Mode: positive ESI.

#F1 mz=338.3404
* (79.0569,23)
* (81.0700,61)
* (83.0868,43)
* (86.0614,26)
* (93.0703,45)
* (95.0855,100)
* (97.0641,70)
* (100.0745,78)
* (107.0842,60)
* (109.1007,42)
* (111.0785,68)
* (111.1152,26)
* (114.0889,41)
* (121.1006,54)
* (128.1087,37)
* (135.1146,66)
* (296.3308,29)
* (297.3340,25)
Ion formula C22H44NO+; adduct and structure open. (p = 1.00). RT 590 s.
Peak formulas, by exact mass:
- 81.0700 C6H9+
- 83.0868 C6H11+
- 93.0703 C7H9+
- 95.0855 C7H11+
- 97.0641 C6H9O+
- 100.0745 C5H10NO+
- 107.0842 C8H11+
- 109.1007 C8H13+
- 111.1152 C8H15+
- 121.1006 C9H13+
- 296.3308 C20H42N+ loss of C2H2O

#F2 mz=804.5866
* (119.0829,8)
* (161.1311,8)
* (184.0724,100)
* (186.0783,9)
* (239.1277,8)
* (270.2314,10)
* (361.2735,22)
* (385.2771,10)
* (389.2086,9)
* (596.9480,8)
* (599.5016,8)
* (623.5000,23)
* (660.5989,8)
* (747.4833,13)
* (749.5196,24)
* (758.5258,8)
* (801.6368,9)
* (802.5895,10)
Formula only (level 4): ion C47H83NO7P+; adduct uncertain. RT 705 s.
Peak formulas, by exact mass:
- 161.1311 C12H17+
- 239.1277 C13H19O4+
- 361.2735 C23H37O3+
- 599.5016 C39H67O4+

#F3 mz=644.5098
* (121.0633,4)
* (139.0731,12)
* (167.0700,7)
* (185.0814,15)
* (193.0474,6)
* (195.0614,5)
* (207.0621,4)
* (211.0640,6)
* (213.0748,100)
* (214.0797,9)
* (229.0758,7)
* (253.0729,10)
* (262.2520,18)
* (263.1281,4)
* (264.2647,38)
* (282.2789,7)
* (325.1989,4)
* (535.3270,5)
Lipid: HexCer 30:1;O2 (C36H69NO8, [M+H]+). RT 671 s.
Peak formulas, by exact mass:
- 121.0633 C8H9O+
- 167.0700 C9H11O3+
- 185.0814 C9H13O4+
- 193.0474 C10H9O4+
- 213.0748 C10H13O5+
- 262.2520 C18H32N+
- 263.1281 C15H19O4+
- 282.2789 C18H36NO+
- 325.1989 C18H29O5+

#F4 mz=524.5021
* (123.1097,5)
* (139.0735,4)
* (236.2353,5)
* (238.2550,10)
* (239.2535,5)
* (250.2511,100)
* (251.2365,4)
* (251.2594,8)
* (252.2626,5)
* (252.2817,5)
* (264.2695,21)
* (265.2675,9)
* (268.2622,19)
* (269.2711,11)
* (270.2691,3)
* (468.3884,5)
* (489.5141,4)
C33H66NO3+; most likely C33H65NO3 as [M+H]+. No structure assigned. Likely class: Sphingolipids. (p = 0.98). RT 713 s.
Peak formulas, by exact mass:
- 236.2353 C16H30N+
- 250.2511 C17H32N+
- 264.2695 C18H34N+
- 268.2622 C17H34NO+

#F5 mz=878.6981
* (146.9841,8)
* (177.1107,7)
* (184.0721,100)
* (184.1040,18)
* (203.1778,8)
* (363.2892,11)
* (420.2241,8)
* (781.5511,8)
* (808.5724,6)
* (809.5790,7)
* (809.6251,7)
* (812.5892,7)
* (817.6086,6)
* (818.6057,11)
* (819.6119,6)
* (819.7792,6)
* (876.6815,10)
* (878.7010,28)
C52H97NO7P+; most likely C52H96NO7P as [M+H]+. No structure assigned. Likely class: Glycerophospholipids. (p = 0.90). RT 656 s.
Peak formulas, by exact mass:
- 146.9841 C4H4O4P+
- 203.1778 C15H23+
- 363.2892 C23H39O3+
- 878.7010 C52H97NO7P+ (precursor)

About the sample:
Source: Homo sapiens
Mass spectrometer: maXis
Preparation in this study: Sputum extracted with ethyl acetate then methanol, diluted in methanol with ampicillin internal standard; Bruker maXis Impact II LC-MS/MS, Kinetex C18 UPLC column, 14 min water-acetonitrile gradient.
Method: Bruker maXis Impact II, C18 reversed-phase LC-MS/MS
Clinical group: cystic fibrosis
Material: sputum
Extract: ethyl acetate and methanol
Project: Longitudinal CF Sputum Samples
Accession: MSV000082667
